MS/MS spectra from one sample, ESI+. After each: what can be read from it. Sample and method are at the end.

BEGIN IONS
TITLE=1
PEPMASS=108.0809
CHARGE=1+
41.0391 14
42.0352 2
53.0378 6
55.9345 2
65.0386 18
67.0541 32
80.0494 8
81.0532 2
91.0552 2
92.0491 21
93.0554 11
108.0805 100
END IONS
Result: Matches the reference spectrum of 2,6-Dimethylpyridine. Formula C7H9N, ion [M+H]+, structure c1(C)cccc(C)n1.
Assigned peaks: 108.0805 = C7H10N+ precursor; 92.0491 = C6H6N+; 80.0494 = C5H6N+; 67.0541 = C5H7+; 65.0386 = C5H5+; 41.0391 = C3H5+

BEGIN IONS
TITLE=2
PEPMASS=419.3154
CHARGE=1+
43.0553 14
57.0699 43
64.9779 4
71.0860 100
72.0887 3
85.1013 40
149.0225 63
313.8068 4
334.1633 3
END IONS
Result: Neutral formula C26H42O4 ([M+H]+); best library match Bis(3,5,5-trimethylhexyl) phthalate, SMILES CC(CCOC(=O)c1ccccc1C(=O)OCCC(C)CC(C)(C)C)CC(C)(C)C. Regioisomers cannot be ruled out by MS2.
Assigned peaks: 149.0225 = C8H5O3+; 85.1013 = C6H13+; 71.0860 = C5H11+; 57.0699 = C4H9+; 43.0553 = C3H7+

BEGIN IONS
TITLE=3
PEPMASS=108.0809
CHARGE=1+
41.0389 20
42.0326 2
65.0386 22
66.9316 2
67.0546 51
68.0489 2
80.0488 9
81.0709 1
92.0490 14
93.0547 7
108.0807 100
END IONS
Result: 2,6-Dimethylpyridine, C7H9N, [M+H]+, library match (level 2). SMILES c1(C)cccc(C)n1 A positional isomer or stereoisomer could give the same spectrum.
Assigned peaks: 108.0807 = C7H10N+ precursor; 92.0490 = C6H6N+; 80.0488 = C5H6N+; 67.0546 = C5H7+; 65.0386 = C5H5+; 42.0326 = C2H4N+; 41.0389 = C3H5+

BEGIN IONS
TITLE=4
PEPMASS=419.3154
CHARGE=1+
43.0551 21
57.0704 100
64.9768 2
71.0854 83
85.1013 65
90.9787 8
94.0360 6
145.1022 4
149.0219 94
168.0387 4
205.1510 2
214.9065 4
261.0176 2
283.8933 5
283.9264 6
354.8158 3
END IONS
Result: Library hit: Bis(3,5,5-trimethylhexyl) phthalate; C26H42O4; [M+H]+; CC(CCOC(=O)c1ccccc1C(=O)OCCC(C)CC(C)(C)C)CC(C)(C)C. Could also be Diisononyl phthalate (CC(C)CCCCCCOC(=O)c1ccccc1C(=O)OCCCCCCC(C)C).
Assigned peaks: 149.0219 = C8H5O3+; 85.1013 = C6H13+; 71.0854 = C5H11+; 57.0704 = C4H9+; 43.0551 = C3H7+

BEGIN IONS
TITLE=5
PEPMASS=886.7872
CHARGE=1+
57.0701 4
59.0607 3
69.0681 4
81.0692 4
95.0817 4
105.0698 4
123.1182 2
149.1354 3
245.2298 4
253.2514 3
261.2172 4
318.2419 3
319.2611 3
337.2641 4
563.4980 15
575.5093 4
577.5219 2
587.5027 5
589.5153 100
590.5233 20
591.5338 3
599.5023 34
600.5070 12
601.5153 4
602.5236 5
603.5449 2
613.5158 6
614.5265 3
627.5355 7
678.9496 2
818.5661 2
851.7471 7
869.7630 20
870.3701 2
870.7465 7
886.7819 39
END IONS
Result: [M+NH4]+ of TG 53:4, C56H100O6 (rule-based lipid annotation). Sum composition; the individual chains are not resolved.
Assigned peaks: 886.7819 = C56H104NO6+ precursor; 870.7465 = C55H100NO6+; 869.7630 = C56H101O6+; 851.7471 = C56H99O5+; 627.5355 = C41H71O4+; 613.5158 = C40H69O4+; 599.5023 = C39H67O4+; 590.5233 = C38H70O4+•; 589.5153 = C38H69O4+; 587.5027 = C38H67O4+; 563.4980 = C36H67O4+; 105.0698 = C8H9+; 57.0701 = C4H9+

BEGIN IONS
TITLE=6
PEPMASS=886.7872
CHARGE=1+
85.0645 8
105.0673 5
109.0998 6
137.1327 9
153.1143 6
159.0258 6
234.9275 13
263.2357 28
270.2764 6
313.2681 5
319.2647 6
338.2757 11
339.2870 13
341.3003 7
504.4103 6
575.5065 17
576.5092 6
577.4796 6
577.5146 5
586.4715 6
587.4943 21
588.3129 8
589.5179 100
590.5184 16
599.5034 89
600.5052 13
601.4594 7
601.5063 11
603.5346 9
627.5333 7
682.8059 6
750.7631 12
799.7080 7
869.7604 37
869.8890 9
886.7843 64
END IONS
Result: triacylglycerol; TG 53:4; C56H100O6; [M+NH4]+.
Assigned peaks: 886.7843 = C56H104NO6+ precursor; 869.7604 = C56H101O6+; 750.7631 = C49H100NO3+; 627.5333 = C41H71O4+; 603.5346 = C39H71O4+; 599.5034 = C39H67O4+; 589.5179 = C38H69O4+; 577.5146 = C37H69O4+; 577.4796 = C36H65O5+; 575.5065 = C37H67O4+; 339.2870 = C21H39O3+; 319.2647 = C21H35O2+; 270.2764 = C17H36NO+; 263.2357 = C18H31O+; 137.1327 = C10H17+; 109.0998 = C8H13+; 85.0645 = C5H9O+

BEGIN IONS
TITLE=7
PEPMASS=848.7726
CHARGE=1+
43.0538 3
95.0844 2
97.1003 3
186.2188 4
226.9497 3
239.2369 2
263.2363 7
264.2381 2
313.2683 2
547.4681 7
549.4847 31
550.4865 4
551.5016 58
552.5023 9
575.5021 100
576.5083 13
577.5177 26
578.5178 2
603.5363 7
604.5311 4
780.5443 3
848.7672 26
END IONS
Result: [M+NH4]+ of TG 50:2, C53H98O6 (rule-based lipid annotation).
Assigned peaks: 848.7672 = C53H102NO6+ precursor; 603.5363 = C39H71O4+; 577.5177 = C37H69O4+; 575.5021 = C37H67O4+; 551.5016 = C35H67O4+; 549.4847 = C35H65O4+; 547.4681 = C35H63O4+; 263.2363 = C18H31O+

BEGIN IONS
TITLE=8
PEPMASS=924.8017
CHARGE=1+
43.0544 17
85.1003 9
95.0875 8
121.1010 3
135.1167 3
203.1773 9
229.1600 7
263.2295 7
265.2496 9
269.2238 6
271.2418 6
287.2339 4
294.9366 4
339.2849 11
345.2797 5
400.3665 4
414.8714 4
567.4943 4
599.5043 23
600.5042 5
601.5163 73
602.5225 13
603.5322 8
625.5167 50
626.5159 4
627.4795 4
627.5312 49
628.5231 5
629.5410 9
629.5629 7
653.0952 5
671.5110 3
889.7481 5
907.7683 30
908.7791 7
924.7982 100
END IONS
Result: Lipid: TG 56:6 (C59H102O6, [M+NH4]+).
Assigned peaks: 924.7982 = C59H106NO6+ precursor; 907.7683 = C59H103O6+; 629.5410 = C40H71NO4+•; 627.5312 = C41H71O4+; 626.5159 = C40H68NO4+; 625.5167 = C41H69O4+; 603.5322 = C39H71O4+; 601.5163 = C39H69O4+; 599.5043 = C39H67O4+; 567.4943 = C35H67O5+; 345.2797 = C23H37O2+; 271.2418 = C20H31+; 269.2238 = C20H29+; 135.1167 = C10H15+; 121.1010 = C9H13+; 85.1003 = C6H13+; 43.0544 = C3H7+

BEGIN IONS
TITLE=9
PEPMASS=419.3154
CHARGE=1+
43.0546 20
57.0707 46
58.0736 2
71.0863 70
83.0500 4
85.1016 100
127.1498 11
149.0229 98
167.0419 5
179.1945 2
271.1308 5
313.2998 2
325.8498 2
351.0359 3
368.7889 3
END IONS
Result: Level 2: Bis(3,5,5-trimethylhexyl) phthalate | C26H42O4 | [M+H]+ | CC(CCOC(=O)c1ccccc1C(=O)OCCC(C)CC(C)(C)C)CC(C)(C)C Regioisomers cannot be ruled out by MS2.
Assigned peaks: 149.0229 = C8H5O3+; 85.1016 = C6H13+; 71.0863 = C5H11+; 57.0707 = C4H9+; 43.0546 = C3H7+

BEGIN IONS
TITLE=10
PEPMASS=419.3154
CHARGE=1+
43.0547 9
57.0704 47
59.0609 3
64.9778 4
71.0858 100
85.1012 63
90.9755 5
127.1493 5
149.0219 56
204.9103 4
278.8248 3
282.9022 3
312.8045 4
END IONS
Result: Neutral formula C26H42O4 ([M+H]+); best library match Bis(3,5,5-trimethylhexyl) phthalate, SMILES CC(CCOC(=O)c1ccccc1C(=O)OCCC(C)CC(C)(C)C)CC(C)(C)C. The spectrum does not separate it from Maxacalcitol (C=C1C(=CC=C2CCCC3(C)C2CCC3C(C)OCCC(C)(C)O)CC(O)CC1O).
Assigned peaks: 149.0219 = C8H5O3+; 85.1012 = C6H13+; 71.0858 = C5H11+; 57.0704 = C4H9+; 43.0547 = C3H7+

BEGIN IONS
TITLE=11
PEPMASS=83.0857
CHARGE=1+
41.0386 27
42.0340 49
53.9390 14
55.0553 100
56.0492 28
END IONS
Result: Composition C6H11+; not identified further.
Assigned peaks: 55.0553 = C4H7+; 41.0386 = C3H5+

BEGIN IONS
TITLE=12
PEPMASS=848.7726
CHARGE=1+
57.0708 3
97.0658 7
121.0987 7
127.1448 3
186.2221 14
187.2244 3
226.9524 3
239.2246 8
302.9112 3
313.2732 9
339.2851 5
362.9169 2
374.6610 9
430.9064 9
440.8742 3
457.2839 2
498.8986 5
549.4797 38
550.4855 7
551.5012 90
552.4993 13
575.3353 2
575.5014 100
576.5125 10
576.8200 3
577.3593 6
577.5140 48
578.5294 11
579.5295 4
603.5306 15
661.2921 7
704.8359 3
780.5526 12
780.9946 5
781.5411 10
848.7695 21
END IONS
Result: Lipid: TG 50:2 (C53H98O6, [M+NH4]+).
Assigned peaks: 848.7695 = C53H102NO6+ precursor; 603.5306 = C39H71O4+; 579.5295 = C37H71O4+; 577.5140 = C37H69O4+; 575.5014 = C37H67O4+; 552.4993 = C34H66NO4+; 551.5012 = C35H67O4+; 313.2732 = C19H37O3+; 186.2221 = C12H28N+; 97.0658 = C6H9O+

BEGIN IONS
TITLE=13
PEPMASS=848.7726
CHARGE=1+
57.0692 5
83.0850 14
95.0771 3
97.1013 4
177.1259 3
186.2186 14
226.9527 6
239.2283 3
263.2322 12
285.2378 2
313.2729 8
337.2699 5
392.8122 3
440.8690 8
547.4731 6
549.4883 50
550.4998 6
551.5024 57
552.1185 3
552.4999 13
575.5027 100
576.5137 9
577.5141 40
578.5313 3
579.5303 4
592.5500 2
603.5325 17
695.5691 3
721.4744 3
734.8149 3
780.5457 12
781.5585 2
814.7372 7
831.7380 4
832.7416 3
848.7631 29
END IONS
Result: Level 3: TG 50:2 | C53H98O6 | [M+NH4]+.
Assigned peaks: 848.7631 = C53H102NO6+ precursor; 603.5325 = C39H71O4+; 577.5141 = C37H69O4+; 575.5027 = C37H67O4+; 552.4999 = C34H66NO4+; 551.5024 = C35H67O4+; 549.4883 = C35H65O4+; 547.4731 = C35H63O4+; 313.2729 = C19H37O3+; 83.0850 = C6H11+; 57.0692 = C4H9+

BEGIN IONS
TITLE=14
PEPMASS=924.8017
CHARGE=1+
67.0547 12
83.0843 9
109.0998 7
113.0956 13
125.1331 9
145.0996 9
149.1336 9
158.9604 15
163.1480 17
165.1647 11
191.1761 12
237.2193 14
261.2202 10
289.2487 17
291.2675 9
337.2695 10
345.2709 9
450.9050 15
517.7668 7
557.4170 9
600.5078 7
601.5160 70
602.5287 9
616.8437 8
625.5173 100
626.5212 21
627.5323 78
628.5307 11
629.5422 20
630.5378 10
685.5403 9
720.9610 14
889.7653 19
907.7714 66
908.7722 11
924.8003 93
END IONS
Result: triacylglycerol; TG 56:6; C59H102O6; [M+NH4]+. Only the total of carbons and double bonds is known.
Assigned peaks: 924.8003 = C59H106NO6+ precursor; 907.7714 = C59H103O6+; 889.7653 = C59H101O5+; 685.5403 = C43H73O6+; 628.5307 = C40H70NO4+; 627.5323 = C41H71O4+; 625.5173 = C41H69O4+; 601.5160 = C39H69O4+; 557.4170 = C35H57O5+; 291.2675 = C20H35O+; 261.2202 = C18H29O+; 237.2193 = C16H29O+; 165.1647 = C12H21+; 163.1480 = C12H19+; 145.0996 = C11H13+; 125.1331 = C9H17+; 113.0956 = C7H13O+; 109.0998 = C8H13+; 83.0843 = C6H11+; 67.0547 = C5H7+

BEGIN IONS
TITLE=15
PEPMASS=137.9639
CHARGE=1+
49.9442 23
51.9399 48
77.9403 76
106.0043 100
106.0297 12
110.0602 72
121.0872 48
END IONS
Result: No annotation.

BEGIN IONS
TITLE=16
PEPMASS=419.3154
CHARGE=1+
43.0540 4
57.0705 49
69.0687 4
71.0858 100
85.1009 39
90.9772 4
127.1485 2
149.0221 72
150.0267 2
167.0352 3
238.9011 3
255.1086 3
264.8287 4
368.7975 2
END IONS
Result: Level 2: Bis(3,5,5-trimethylhexyl) phthalate | C26H42O4 | [M+H]+ | C(CC(C)CC(C)(C)C)OC(=O)c1ccccc1C(=O)OCCC(C)CC(C)(C)C Ambiguous: Maxacalcitol (C=C1C(=CC=C2CCCC3(C)C2CCC3C(C)OCCC(C)(C)O)CC(O)CC1O) fits too.
Assigned peaks: 149.0221 = C8H5O3+; 127.1485 = C9H19+; 85.1009 = C6H13+; 71.0858 = C5H11+; 57.0705 = C4H9+; 43.0540 = C3H7+

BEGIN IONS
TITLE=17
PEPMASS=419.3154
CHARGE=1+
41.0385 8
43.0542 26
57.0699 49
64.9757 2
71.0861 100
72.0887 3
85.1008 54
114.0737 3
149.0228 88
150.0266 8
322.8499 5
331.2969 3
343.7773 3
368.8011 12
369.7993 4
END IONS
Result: Neutral formula C26H42O4 ([M+H]+); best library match Bis(3,5,5-trimethylhexyl) phthalate, SMILES CC(CCOC(=O)c1ccccc1C(=O)OCCC(C)CC(C)(C)C)CC(C)(C)C. Regioisomers cannot be ruled out by MS2.
Assigned peaks: 149.0228 = C8H5O3+; 85.1008 = C6H13+; 71.0861 = C5H11+; 57.0699 = C4H9+; 43.0542 = C3H7+

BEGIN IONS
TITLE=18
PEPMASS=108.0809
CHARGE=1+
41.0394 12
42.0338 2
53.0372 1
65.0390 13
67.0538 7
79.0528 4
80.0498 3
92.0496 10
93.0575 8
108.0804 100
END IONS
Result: Putatively 2,6-Dimethylpyridine (C7H9N, [M+H]+): c1ccc(C)nc1C.
Assigned peaks: 108.0804 = C7H10N+ precursor; 93.0575 = C6H7N+•; 92.0496 = C6H6N+; 80.0498 = C5H6N+; 67.0538 = C5H7+; 65.0390 = C5H5+; 42.0338 = C2H4N+; 41.0394 = C3H5+

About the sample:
Species: Homo sapiens
MS platform: 6545 Q-TOF LC/MS
Project: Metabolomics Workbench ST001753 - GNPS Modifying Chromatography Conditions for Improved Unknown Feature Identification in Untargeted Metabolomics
